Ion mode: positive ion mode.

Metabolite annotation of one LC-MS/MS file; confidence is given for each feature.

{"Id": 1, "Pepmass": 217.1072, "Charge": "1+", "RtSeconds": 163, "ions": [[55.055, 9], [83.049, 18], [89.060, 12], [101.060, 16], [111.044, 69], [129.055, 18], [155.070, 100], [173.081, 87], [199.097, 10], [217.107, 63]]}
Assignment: The ion is C10H17O5+.
Peak formulas, by exact mass: 55.055 C4H7+; 83.049 C5H7O+; 89.060 C4H9O2+; 101.060 C5H9O2+; 111.044 C6H7O2+; 129.055 C6H9O3+ (loss of C4H8O2); 155.070 C8H11O3+ (loss of C2H6O2); 173.081 C8H13O4+ (loss of C2H4O); 199.097 C10H15O4+ (loss of H2O); 217.107 C10H17O5+ (precursor)

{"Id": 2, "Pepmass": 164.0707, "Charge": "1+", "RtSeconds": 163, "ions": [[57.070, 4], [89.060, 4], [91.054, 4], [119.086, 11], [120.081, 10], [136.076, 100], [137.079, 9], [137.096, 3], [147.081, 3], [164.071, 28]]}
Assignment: The ion is C9H10NO2+.
Peak formulas, by exact mass: 91.054 C7H7+ (loss of C2H3NO2); 120.081 C8H10N+ (loss of CO2); 136.076 C8H10NO+ (loss of CO); 164.071 C9H10NO2+ (precursor)

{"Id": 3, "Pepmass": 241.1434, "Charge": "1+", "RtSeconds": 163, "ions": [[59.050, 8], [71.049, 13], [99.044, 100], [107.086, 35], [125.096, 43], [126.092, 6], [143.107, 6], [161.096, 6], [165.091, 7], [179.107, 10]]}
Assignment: C13H21O4+; most likely C13H20O4 as [M+H]+. No structure assigned.
Possible structures for C13H20O4 [M+H]+ (probability): 13% 6,6-dimethylundecane-2,5,7,10-tetrone, CC(=O)CCC(=O)C(C)(C)C(=O)CCC(C)=O (in silico); 8% tridecane-2,5,9,12-tetrone, CC(=O)CCC(=O)CCCC(=O)CCC(C)=O; 3% CC12CCC3(OO1)C(C)(C)CCC(=O)C3(C)O2; 76% none of these
Peak formulas, by exact mass: 59.050 C3H7O+; 71.049 C4H7O+; 99.044 C5H7O2+; 107.086 C8H11+; 125.096 C8H13O+; 143.107 C8H15O2+ (loss of C5H6O2); 161.096 C11H13O+ (loss of C2H8O3); 165.091 C10H13O2+ (loss of C3H8O2); 179.107 C11H15O2+ (loss of C2H6O2)

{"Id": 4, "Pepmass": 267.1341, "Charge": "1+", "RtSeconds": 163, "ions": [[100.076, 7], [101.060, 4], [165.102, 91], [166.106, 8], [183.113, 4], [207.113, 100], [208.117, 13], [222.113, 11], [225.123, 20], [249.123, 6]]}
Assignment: C13H19N2O4+; most likely C13H18N2O4 as [M+H]+. No structure assigned.
Peak formulas, by exact mass: 100.076 C5H10NO+; 101.060 C5H9O2+; 165.102 C9H13N2O+; 183.113 C9H15N2O2+ (loss of C4H4O2); 207.113 C11H15N2O2+ (loss of C2H4O2); 222.113 C12H16NO3+ (loss of CH3NO); 225.123 C11H17N2O3+ (loss of C2H2O); 249.123 C13H17N2O3+ (loss of H2O)

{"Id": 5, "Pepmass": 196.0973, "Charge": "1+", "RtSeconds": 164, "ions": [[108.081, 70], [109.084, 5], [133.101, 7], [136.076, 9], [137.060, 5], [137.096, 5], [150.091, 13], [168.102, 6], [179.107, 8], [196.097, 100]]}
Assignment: C10H14NO3+; most likely C10H13NO3 as [M+H]+. No structure assigned.
Peak formulas, by exact mass: 108.081 C7H10N+ (loss of C3H4O3); 136.076 C8H10NO+ (loss of C2H4O2); 137.060 C8H9O2+ (loss of C2H5NO); 137.096 C9H13O+ (loss of CHNO2); 150.091 C9H12NO+ (loss of CH2O2); 168.102 C9H14NO2+ (loss of CO); 196.097 C10H14NO3+ (precursor)

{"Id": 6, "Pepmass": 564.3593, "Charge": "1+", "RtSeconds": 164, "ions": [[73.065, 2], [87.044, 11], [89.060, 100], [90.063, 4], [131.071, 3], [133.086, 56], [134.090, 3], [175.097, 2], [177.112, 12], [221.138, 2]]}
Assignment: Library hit: dodecaethylene glycol; C24H50O13; [M+NH4]+; OCCOCCOCCOCCOCCOCCOCCOCCOCCOCCOCCOCCO.
Peak formulas, by exact mass: 73.065 C4H9O+; 87.044 C4H7O2+; 89.060 C4H9O2+ (piece *CCOCCO); 131.071 C6H11O3+; 133.086 C6H13O3+ (piece *CCOCCOCCO); 175.097 C8H15O4+; 177.112 C8H17O4+ (piece *CCOCCOCCOCCO); 221.138 C10H21O5+ (piece *CCOCCOCCOCCOCCO)

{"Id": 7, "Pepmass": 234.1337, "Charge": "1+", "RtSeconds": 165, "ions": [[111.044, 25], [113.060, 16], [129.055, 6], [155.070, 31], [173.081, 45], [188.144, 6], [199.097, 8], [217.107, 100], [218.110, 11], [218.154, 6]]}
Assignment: The ion is C10H20NO5+.
Peak formulas, by exact mass: 111.044 C6H7O2+; 113.060 C6H9O2+; 129.055 C6H9O3+; 155.070 C8H11O3+ (loss of C2H9NO2); 173.081 C8H13O4+ (loss of C2H7NO); 199.097 C10H15O4+ (loss of H2O + NH3); 217.107 C10H17O5+ (loss of NH3)

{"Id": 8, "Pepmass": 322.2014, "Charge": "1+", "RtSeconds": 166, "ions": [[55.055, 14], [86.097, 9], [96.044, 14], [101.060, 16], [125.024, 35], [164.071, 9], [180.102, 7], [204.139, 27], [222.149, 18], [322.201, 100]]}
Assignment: The ion is C18H28NO4+.
Peak formulas, by exact mass: 55.055 C4H7+; 86.097 C5H12N+; 96.044 C5H6NO+; 101.060 C5H9O2+; 125.024 C6H5O3+; 164.071 C9H10NO2+; 180.102 C10H14NO2+; 204.139 C13H18NO+; 222.149 C13H20NO2+; 322.201 C18H28NO4+ (precursor)

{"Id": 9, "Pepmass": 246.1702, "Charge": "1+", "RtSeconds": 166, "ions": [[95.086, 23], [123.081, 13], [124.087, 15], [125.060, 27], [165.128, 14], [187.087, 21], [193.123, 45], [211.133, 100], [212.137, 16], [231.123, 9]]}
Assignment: C12H24NO4+; most likely C12H20O4 as [M+NH4]+. No structure assigned.
Peak formulas, by exact mass: 95.086 C7H11+; 123.081 C8H11O+; 125.060 C7H9O2+; 165.128 C11H17O+ (loss of CH7NO3); 193.123 C12H17O2+ (loss of 2 H2O + NH3); 211.133 C12H19O3+ (loss of H2O + NH3)

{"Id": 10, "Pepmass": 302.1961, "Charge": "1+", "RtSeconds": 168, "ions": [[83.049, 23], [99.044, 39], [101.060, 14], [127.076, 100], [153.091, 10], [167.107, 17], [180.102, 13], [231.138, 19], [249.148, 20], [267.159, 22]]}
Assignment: C15H28NO5+; most likely C15H24O5 as [M+NH4]+. No structure assigned.
Possible structures for C15H24O5 [M+NH4]+ (probability): 15% 14-hydroxypentadecane-2,5,8,11-tetrone, CC(=O)CCC(=O)CCC(=O)CCC(=O)CCC(C)O; 85% none of these
Peak formulas, by exact mass: 83.049 C5H7O+; 99.044 C5H7O2+; 101.060 C5H9O2+; 127.076 C7H11O2+; 153.091 C9H13O2+; 167.107 C10H15O2+; 231.138 C15H19O2+ (loss of H9NO3); 249.148 C15H21O3+ (loss of 2 H2O + NH3); 267.159 C15H23O4+ (loss of H2O + NH3)

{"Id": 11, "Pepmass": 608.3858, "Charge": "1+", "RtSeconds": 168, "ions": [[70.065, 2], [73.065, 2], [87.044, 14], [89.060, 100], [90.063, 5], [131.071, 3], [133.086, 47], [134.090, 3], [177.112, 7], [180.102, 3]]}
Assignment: C26H54O14, [M+NH4]+: HO-PEG13-OH or an isomer (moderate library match). OCCOCCOCCOCCOCCOCCOCCOCCOCCOCCOCCOCCOCCO.
Peak formulas, by exact mass: 73.065 C4H9O+; 87.044 C4H7O2+; 89.060 C4H9O2+; 133.086 C6H13O3+; 177.112 C8H17O4+

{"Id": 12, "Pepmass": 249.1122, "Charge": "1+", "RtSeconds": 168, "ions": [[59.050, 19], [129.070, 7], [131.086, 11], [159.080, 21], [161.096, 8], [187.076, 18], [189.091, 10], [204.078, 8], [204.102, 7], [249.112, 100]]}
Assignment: The ion is C14H17O4+.
Peak formulas, by exact mass: 59.050 C3H7O+; 129.070 C10H9+; 131.086 C10H11+; 159.080 C11H11O+ (loss of C3H6O3); 161.096 C11H13O+ (loss of C3H4O3); 187.076 C12H11O2+ (loss of C2H6O2); 189.091 C12H13O2+ (loss of C2H4O2); 204.078 C12H12O3+•; 249.112 C14H17O4+ (precursor)

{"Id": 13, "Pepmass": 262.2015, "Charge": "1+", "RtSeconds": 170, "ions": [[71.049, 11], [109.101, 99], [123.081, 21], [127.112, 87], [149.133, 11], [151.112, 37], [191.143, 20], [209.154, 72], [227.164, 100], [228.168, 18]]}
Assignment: C13H28NO4+; most likely C13H24O4 as [M+NH4]+. No structure assigned.
Possible structures for C13H24O4 [M+NH4]+ (probability): 11% CC(=O)CCC(O)C1(C)CCC(C(C)(C)O)O1; 89% none of these
Peak formulas, by exact mass: 71.049 C4H7O+; 109.101 C8H13+; 123.081 C8H11O+; 127.112 C8H15O+; 149.133 C11H17+; 151.112 C10H15O+; 191.143 C13H19O+ (loss of H9NO3); 209.154 C13H21O2+ (loss of 2 H2O + NH3); 227.164 C13H23O3+ (loss of H2O + NH3)

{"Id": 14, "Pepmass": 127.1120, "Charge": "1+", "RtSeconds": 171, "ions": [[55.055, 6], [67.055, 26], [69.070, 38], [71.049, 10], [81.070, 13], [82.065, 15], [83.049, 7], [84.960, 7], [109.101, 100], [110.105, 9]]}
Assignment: The ion is C8H15O+.
Possible structures for C8H14O [M+H]+ (probability): 17% sulcatone, CC(=O)CCC=C(C)C; 5% 5-Octen-2-one, CCC=CCCC(C)=O; 5% 5-Methyl-5-hepten-2-one, CC=C(C)CCC(C)=O; 73% none of these
Peak formulas, by exact mass: 55.055 C4H7+ (loss of C4H8O); 67.055 C5H7+ (loss of C3H8O); 69.070 C5H9+ (loss of C3H6O); 71.049 C4H7O+ (loss of C4H8); 81.070 C6H9+ (loss of C2H6O); 83.049 C5H7O+ (loss of C3H8); 109.101 C8H13+ (loss of H2O)

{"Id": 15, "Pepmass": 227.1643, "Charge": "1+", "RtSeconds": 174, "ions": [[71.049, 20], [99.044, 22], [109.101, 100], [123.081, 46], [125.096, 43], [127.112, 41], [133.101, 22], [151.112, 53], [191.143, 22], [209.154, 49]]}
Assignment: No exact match. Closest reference: 7-methylidene-10-oxo-4-propan-2-ylundec-5-enoic acid, C=C(C=CC(CCC(=O)O)C(C)C)CCC(C)=O ([M+H]+ 253.1798), shifted by -26.0157 (-C2H2). Ion C13H23O3+, neutral C13H22O3. The formula is firmer than the structure. May be an in-source fragment of 13.
Peak formulas, by exact mass: 71.049 C4H7O+; 99.044 C5H7O2+; 109.101 C8H13+; 123.081 C8H11O+; 127.112 C8H15O+; 133.101 C10H13+ (loss of C3H10O3); 151.112 C10H15O+ (loss of C3H8O2); 191.143 C13H19O+ (loss of 2 H2O); 209.154 C13H21O2+ (loss of H2O)

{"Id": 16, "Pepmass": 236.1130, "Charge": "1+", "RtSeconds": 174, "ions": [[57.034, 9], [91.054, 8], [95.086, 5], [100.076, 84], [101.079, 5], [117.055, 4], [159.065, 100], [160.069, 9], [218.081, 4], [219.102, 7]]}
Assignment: The ion is C9H18NO6+.
Peak formulas, by exact mass: 57.034 C3H5O+; 91.054 C7H7+; 95.086 C7H11+; 159.065 C7H11O4+ (loss of C2H7NO2)

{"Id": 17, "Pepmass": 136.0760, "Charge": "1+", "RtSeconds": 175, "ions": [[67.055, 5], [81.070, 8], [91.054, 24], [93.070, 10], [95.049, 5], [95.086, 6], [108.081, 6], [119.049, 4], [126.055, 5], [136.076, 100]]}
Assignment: The ion is C8H10NO+.
Peak formulas, by exact mass: 67.055 C5H7+ (loss of C3H3NO); 81.070 C6H9+ (loss of C2HNO); 91.054 C7H7+ (loss of CH3NO); 93.070 C7H9+ (loss of HNCO); 95.049 C6H7O+ (loss of C2H3N); 108.081 C7H10N+ (loss of CO); 119.049 C8H7O+ (loss of NH3); 136.076 C8H10NO+ (precursor)

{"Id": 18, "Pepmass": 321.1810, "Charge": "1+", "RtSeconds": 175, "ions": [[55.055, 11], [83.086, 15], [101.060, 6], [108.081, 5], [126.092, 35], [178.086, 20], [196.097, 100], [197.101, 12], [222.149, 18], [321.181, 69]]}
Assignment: Best ion formula, uncertain: C17H25N2O4+.
Peak formulas, by exact mass: 55.055 C4H7+; 83.086 C6H11+; 101.060 C5H9O2+; 108.081 C7H10N+; 126.092 C7H12NO+; 178.086 C10H12NO2+; 196.097 C10H14NO3+; 222.149 C13H20NO2+ (loss of C4H5NO2); 321.181 C17H25N2O4+ (precursor)

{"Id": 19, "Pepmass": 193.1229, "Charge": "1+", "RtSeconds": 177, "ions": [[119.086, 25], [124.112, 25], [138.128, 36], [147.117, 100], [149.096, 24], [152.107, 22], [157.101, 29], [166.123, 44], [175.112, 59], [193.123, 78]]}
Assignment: The ion is C12H17O2+.
Peak formulas, by exact mass: 119.086 C9H11+ (loss of C3H6O2); 147.117 C11H15+ (loss of CH2O2); 149.096 C10H13O+ (loss of C2H4O); 157.101 C12H13+ (loss of 2 H2O); 175.112 C12H15O+ (loss of H2O); 193.123 C12H17O2+ (precursor)

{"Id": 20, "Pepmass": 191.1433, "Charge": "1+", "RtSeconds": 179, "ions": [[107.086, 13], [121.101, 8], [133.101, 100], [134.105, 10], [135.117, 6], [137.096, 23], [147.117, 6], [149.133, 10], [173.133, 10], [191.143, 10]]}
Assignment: The ion is C13H19O+.
Possible structures for C13H18O [M+H]+ (probability): 21% 4-(2,6,6-trimethylcyclohex-2-en-1-ylidene)but-3-en-2-one, CC(=O)C=C=C1C(C)=CCCC1(C)C; 4% 4-(2,4,4-trimethylcyclohexa-1,5-dien-1-yl)but-3-en-2-one, CC(=O)C=CC1=C(C)CC(C)(C)C=C1; 75% none of these
Peak formulas, by exact mass: 107.086 C8H11+ (loss of C5H8O); 121.101 C9H13+ (loss of C4H6O); 133.101 C10H13+ (loss of C3H6O); 135.117 C10H15+ (loss of C3H4O); 137.096 C9H13O+ (loss of C4H6); 147.117 C11H15+ (loss of C2H4O); 149.133 C11H17+ (loss of C2H2O); 173.133 C13H17+ (loss of H2O); 191.143 C13H19O+ (precursor)

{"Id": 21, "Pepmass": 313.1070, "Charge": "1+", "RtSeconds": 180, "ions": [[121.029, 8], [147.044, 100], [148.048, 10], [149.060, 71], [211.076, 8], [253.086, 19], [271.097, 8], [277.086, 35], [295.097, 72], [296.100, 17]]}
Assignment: The ion is C18H17O5+.
Peak formulas, by exact mass: 121.029 C7H5O2+; 147.044 C9H7O2+; 149.060 C9H9O2+; 211.076 C14H11O2+; 253.086 C16H13O3+ (loss of C2H4O2); 271.097 C16H15O4+ (loss of C2H2O); 277.086 C18H13O3+ (loss of 2 H2O); 295.097 C18H15O4+ (loss of H2O)

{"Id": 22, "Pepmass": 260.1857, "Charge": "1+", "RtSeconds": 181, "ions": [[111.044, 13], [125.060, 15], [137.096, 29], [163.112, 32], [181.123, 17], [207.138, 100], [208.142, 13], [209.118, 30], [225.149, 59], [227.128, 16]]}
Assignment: C13H26NO4+; most likely C13H22O4 as [M+NH4]+. No structure assigned.
Peak formulas, by exact mass: 111.044 C6H7O2+; 125.060 C7H9O2+; 137.096 C9H13O+; 163.112 C11H15O+ (loss of C2H11NO3); 181.123 C11H17O2+ (loss of C2H9NO2); 207.138 C13H19O2+ (loss of 2 H2O + NH3); 225.149 C13H21O3+ (loss of H2O + NH3)

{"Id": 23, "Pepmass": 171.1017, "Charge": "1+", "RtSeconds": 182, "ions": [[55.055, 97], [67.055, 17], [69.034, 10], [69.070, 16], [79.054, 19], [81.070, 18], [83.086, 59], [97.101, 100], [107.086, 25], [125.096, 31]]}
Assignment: The ion is C9H15O3+. Class: Lactones.
Peak formulas, by exact mass: 55.055 C4H7+; 67.055 C5H7+; 69.034 C4H5O+; 69.070 C5H9+; 79.054 C6H7+ (loss of C3H8O3); 81.070 C6H9+ (loss of C3H6O3); 83.086 C6H11+ (loss of C3H4O3); 97.101 C7H13+ (loss of C2H2O3); 107.086 C8H11+ (loss of CH2O2 + H2O); 125.096 C8H13O+ (loss of CH2O2)

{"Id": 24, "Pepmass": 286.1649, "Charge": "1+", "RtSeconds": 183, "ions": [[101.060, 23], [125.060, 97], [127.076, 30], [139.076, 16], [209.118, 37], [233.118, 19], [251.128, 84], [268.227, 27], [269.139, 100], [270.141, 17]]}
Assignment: The ion is C14H24NO5+.
Peak formulas, by exact mass: 101.060 C5H9O2+; 125.060 C7H9O2+; 127.076 C7H11O2+; 139.076 C8H11O2+; 209.118 C12H17O3+ (loss of C2H7NO2); 233.118 C14H17O3+ (loss of 2 H2O + NH3); 251.128 C14H19O4+ (loss of H2O + NH3); 269.139 C14H21O5+ (loss of NH3)

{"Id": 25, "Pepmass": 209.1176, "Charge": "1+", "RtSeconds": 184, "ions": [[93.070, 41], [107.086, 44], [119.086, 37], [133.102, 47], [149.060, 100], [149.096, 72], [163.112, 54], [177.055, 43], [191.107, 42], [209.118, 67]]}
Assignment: Level 4: C12H17O3+. Possibly an in-source product of 22.
Peak formulas, by exact mass: 93.070 C7H9+; 107.086 C8H11+; 119.086 C9H11+ (loss of C3H6O3); 133.102 C10H13+ (loss of C2H4O3); 149.060 C9H9O2+ (loss of C3H8O); 149.096 C10H13O+ (loss of C2H4O2); 163.112 C11H15O+ (loss of CH2O2); 191.107 C12H15O2+ (loss of H2O); 209.118 C12H17O3+ (precursor)

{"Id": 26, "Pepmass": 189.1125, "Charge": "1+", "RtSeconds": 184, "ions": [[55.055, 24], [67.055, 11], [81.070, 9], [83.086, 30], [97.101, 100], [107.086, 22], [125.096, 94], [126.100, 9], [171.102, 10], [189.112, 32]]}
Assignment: Neutral formula C9H16O4 ([M+H]+); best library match Azelaic acid, SMILES O=C(O)CCCCCCCC(=O)O.
Peak formulas, by exact mass: 55.055 C4H7+; 67.055 C5H7+; 81.070 C6H9+; 83.086 C6H11+; 97.101 C7H13+ (loss of C2H4O4); 107.086 C8H11+ (loss of CH6O4); 125.096 C8H13O+ (loss of CH2O2 + H2O); 171.102 C9H15O3+ (loss of H2O); 189.112 C9H17O4+ (precursor)

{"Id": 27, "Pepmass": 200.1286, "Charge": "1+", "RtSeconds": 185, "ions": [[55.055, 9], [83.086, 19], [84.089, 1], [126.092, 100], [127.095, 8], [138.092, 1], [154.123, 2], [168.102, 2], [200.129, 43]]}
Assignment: C10H18NO3+; most likely C10H17NO3 as [M+H]+. No structure assigned.
Peak formulas, by exact mass: 55.055 C4H7+; 83.086 C6H11+; 126.092 C7H12NO+ (loss of C3H6O2); 200.129 C10H18NO3+ (precursor)

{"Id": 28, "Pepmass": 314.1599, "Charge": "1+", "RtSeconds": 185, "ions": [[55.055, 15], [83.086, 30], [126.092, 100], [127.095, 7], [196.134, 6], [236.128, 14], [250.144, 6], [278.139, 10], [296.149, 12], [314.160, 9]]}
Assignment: The ion is C15H24NO6+.
Peak formulas, by exact mass: 55.055 C4H7+; 83.086 C6H11+; 126.092 C7H12NO+; 196.134 C11H18NO2+; 236.128 C13H18NO3+ (loss of C2H6O3); 250.144 C14H20NO3+ (loss of CH2O2 + H2O); 278.139 C15H20NO4+ (loss of 2 H2O); 296.149 C15H22NO5+ (loss of H2O); 314.160 C15H24NO6+ (precursor)

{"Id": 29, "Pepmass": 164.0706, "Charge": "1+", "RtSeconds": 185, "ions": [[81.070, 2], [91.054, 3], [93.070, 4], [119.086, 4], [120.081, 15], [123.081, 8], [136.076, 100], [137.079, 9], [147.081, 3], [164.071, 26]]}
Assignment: The ion is C9H10NO2+.
Possible structures for C9H11NO3 [M+H-H2O]+ (probability): 15% Tyrosine, NC(Cc1ccc(O)cc1)C(=O)O; 5% 2-(2-imino-6-oxocyclohexylidene)propanoic acid, CC(C(=O)O)=C1C(=N)CCCC1=O; 4% CC(=O)c1c(CO)cnc(C)c1O; 3% 3-Hydroxyphenylalanine, NC(Cc1cccc(O)c1)C(=O)O; 73% none of these
Peak formulas, by exact mass: 120.081 C8H10N+ (loss of CO2); 136.076 C8H10NO+ (loss of CO); 164.071 C9H10NO2+ (precursor)

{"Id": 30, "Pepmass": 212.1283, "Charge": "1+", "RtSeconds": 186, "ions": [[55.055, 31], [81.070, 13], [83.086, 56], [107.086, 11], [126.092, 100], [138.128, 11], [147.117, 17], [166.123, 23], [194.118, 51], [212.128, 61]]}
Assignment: C11H18NO3+; most likely C11H17NO3 as [M+H]+. No structure assigned.
Peak formulas, by exact mass: 55.055 C4H7+; 81.070 C6H9+; 83.086 C6H11+; 107.086 C8H11+; 126.092 C7H12NO+ (loss of C4H6O2); 138.128 C9H16N+ (loss of C2H2O3); 166.123 C10H16NO+ (loss of CH2O2); 194.118 C11H16NO2+ (loss of H2O); 212.128 C11H18NO3+ (precursor)

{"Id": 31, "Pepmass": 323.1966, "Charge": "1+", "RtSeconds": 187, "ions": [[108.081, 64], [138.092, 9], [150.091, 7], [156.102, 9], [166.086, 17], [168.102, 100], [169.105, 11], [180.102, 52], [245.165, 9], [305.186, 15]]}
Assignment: Best ion formula, uncertain: C17H27N2O4+.
Peak formulas, by exact mass: 108.081 C7H10N+; 138.092 C8H12NO+; 150.091 C9H12NO+; 156.102 C8H14NO2+; 166.086 C9H12NO2+; 168.102 C9H14NO2+; 180.102 C10H14NO2+; 245.165 C15H21N2O+ (loss of C2H6O3); 305.186 C17H25N2O3+ (loss of H2O)

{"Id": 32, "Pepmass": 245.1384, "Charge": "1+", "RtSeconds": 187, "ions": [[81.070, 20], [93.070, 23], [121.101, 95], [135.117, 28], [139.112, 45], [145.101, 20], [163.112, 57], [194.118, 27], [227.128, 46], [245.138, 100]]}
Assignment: C12H21O5+; most likely C12H20O5 as [M+H]+. No structure assigned.
Possible structures for C12H20O5 [M+H]+ (probability): 9% Pandangolide 1a, CC1CCCCCC(O)C(=O)C(O)CC(=O)O1; 5% 6-[5-(carboxymethyl)oxolan-2-yl]hexanoic acid, O=C(O)CCCCCC1CCC(CC(=O)O)O1; 3% O=C(O)CCCCCCCC1OC(=O)CC1O; 83% none of these
Peak formulas, by exact mass: 81.070 C6H9+; 93.070 C7H9+; 121.101 C9H13+; 135.117 C10H15+; 139.112 C9H15O+; 145.101 C11H13+; 163.112 C11H15O+ (loss of CH6O4); 227.128 C12H19O4+ (loss of H2O); 245.138 C12H21O5+ (precursor)

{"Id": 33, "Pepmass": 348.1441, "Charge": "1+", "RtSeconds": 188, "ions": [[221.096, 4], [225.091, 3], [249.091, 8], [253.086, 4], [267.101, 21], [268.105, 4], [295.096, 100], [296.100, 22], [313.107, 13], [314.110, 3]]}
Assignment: The ion is C18H22NO6+.
Peak formulas, by exact mass: 249.091 C17H13O2+ (loss of CH9NO4); 253.086 C16H13O3+ (loss of C2H9NO3); 267.101 C17H15O3+ (loss of CH7NO3); 295.096 C18H15O4+ (loss of 2 H2O + NH3); 313.107 C18H17O5+ (loss of H2O + NH3)

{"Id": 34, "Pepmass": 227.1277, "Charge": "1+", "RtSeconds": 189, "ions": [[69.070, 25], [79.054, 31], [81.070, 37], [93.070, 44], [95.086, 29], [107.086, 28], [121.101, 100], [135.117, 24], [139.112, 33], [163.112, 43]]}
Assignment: The ion is C12H19O4+.
Peak formulas, by exact mass: 69.070 C5H9+; 79.054 C6H7+; 81.070 C6H9+; 93.070 C7H9+; 95.086 C7H11+; 107.086 C8H11+; 121.101 C9H13+; 135.117 C10H15+ (loss of C2H4O4); 139.112 C9H15O+ (loss of C3H4O3); 163.112 C11H15O+ (loss of CH2O2 + H2O)

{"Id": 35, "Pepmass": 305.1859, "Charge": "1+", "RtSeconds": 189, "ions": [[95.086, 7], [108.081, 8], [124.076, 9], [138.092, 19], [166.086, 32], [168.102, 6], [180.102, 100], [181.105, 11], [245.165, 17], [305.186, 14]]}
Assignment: The ion is C17H25N2O3+.
Peak formulas, by exact mass: 95.086 C7H11+; 108.081 C7H10N+; 124.076 C7H10NO+; 138.092 C8H12NO+; 166.086 C9H12NO2+; 168.102 C9H14NO2+; 180.102 C10H14NO2+; 245.165 C15H21N2O+ (loss of C2H4O2); 305.186 C17H25N2O3+ (precursor)

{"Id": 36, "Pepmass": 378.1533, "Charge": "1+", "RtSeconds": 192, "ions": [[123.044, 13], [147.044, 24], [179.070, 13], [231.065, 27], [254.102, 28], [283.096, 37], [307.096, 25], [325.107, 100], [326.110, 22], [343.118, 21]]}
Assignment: The ion is C19H24NO7+.
Peak formulas, by exact mass: 123.044 C7H7O2+; 147.044 C9H7O2+; 179.070 C10H11O3+; 231.065 C13H11O4+; 254.102 C12H16NO5+; 283.096 C17H15O4+ (loss of C2H9NO3); 307.096 C19H15O4+ (loss of H9NO3); 325.107 C19H17O5+ (loss of 2 H2O + NH3); 343.118 C19H19O6+ (loss of H2O + NH3)

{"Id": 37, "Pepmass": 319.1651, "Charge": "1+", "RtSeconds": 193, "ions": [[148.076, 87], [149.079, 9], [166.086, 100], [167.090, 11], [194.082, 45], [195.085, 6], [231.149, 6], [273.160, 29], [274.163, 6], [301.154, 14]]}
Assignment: C17H23N2O4+; most likely C17H22N2O4 as [M+H]+. No structure assigned.
Peak formulas, by exact mass: 148.076 C9H10NO+; 166.086 C9H12NO2+; 194.082 C10H12NO3+; 231.149 C14H19N2O+ (loss of C3H4O3); 273.160 C16H21N2O2+ (loss of CH2O2); 301.154 C17H21N2O3+ (loss of H2O)

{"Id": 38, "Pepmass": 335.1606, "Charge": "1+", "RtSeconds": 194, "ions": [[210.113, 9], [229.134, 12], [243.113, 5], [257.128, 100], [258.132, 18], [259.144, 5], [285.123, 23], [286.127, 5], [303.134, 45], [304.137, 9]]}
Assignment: C17H23N2O5+; most likely C17H22N2O5 as [M+H]+. No structure assigned.
Peak formulas, by exact mass: 210.113 C11H16NO3+; 229.134 C14H17N2O+; 243.113 C14H15N2O2+ (loss of C3H8O3); 257.128 C15H17N2O2+ (loss of C2H6O3); 259.144 C15H19N2O2+ (loss of C2H4O3); 285.123 C16H17N2O3+ (loss of CH6O2); 303.134 C16H19N2O4+ (loss of CH4O)
